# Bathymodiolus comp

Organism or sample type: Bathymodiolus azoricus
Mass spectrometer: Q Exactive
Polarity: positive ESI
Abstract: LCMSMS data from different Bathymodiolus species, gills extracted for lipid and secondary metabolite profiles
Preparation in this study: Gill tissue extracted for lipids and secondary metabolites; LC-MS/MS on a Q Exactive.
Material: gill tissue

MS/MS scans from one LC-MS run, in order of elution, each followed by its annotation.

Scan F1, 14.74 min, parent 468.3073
86.0968: 452 C5H12N+; 89.0602: 640 C4H9O2+; 101.0600: 1582 C5H9O2+; 183.0525: 701; 184.0733: 9999 C5H15NO4P+
285.2428: 490 C17H33O3+
The ion is C22H47NO7P+. Confidence 1.00.

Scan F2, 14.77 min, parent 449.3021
149.0229: 151 C8H5O3+; 309.2421: 438; 449.3024: 9999 C28H42NaO3+ (precursor)
The ion is C28H42NaO3+. Another ion of the same compound would help confirm this. Confidence 0.97.

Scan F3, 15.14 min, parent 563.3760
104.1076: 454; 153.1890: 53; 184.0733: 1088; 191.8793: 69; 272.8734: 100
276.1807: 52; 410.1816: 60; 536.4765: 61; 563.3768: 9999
No annotation.

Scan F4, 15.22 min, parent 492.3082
86.0971: 832 C5H12N+; 104.1074: 7275 C5H14NO+; 184.0733: 9999 C5H15NO4P+; 225.9461: 4248; 243.9572: 643
281.9716: 2488
Level 3: LPC 16:2 | C24H46NO7P | [M+H]+. Double-bond position and branching are not determined.

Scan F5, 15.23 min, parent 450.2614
62.0608: 1761 C2H8NO+; 67.0549: 457 C5H7+; 69.0705: 549 C5H9+; 81.0705: 688 C6H9+; 95.0859: 986 C7H11+
109.1017: 680 C8H13+; 120.9660: 817; 121.1012: 460 C9H13+; 123.1174: 403 C9H15+; 135.1171: 548 C10H15+
278.2476: 972 C18H32NO+; 286.2457: 1257; 309.2422: 9999 C19H33O3+; 310.2454: 1113
LPE 16:2, C21H40NO7P, [M+H]+; lysophosphatidylethanolamine by its class-specific fragments. Double-bond position and branching are not determined.

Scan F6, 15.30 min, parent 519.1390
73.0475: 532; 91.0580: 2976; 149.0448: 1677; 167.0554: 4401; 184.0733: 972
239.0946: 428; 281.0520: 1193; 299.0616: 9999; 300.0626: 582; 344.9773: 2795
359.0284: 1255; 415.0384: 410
No annotation.

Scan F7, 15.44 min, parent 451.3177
55.0549: 77 C4H7+; 57.0342: 73 C3H5O+; 57.0706: 104 C4H9+; 62.0608: 624; 67.0198: 384
69.0704: 213 C5H9+; 71.0860: 79 C5H11+; 81.0701: 266 C6H9+; 83.0860: 172 C6H11+; 89.0601: 157
95.0859: 373 C7H11+; 99.0447: 204 C5H7O2+; 109.1013: 241 C8H13+; 121.1014: 254 C9H13+; 135.1165: 107 C10H15+
155.0097: 228; 278.2480: 212; 279.2513: 72; 309.2418: 1776 C17H34NaO3+; 310.2453: 1147
311.2570: 245 C17H36NaO3+; 405.2167: 72; 451.3179: 9999 C28H44NaO3+ (precursor)
The ion is C28H44NaO3+. Another ion of the same compound would help confirm this. Confidence 0.94.

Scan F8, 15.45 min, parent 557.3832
59.0499: 3049 C3H7O+; 69.0705: 663 C5H9+; 81.0703: 832 C6H9+; 85.0289: 2274 C4H5O2+; 89.0600: 730
95.0859: 1227 C7H11+; 101.0600: 668 C5H9O2+; 107.0859: 2162 C8H11+; 109.1014: 958 C8H13+; 117.0912: 1293 C6H13O2+
121.1012: 1610 C9H13+; 123.1172: 785 C9H15+; 127.0395: 1211 C6H7O3+; 145.0493: 781 C6H9O4+; 145.1013: 649 C11H13+
147.1168: 416 C11H15+; 149.1327: 1416 C11H17+; 151.1481: 781 C11H19+; 159.1170: 981 C12H15+; 163.1481: 2815 C12H19+
171.1170: 848 C13H15+; 173.1322: 739 C13H17+; 187.1478: 428 C14H19+; 199.1481: 718 C15H19+; 201.1637: 749 C15H21+
213.1636: 823 C16H21+; 253.1949: 944 C19H25+; 377.3198: 9999 C28H41+; 378.3237: 1041; 395.3303: 2131 C28H43O+
557.3862: 1428 C34H53O6+ (precursor)
The ion is C34H53O6+. Confidence 0.99.
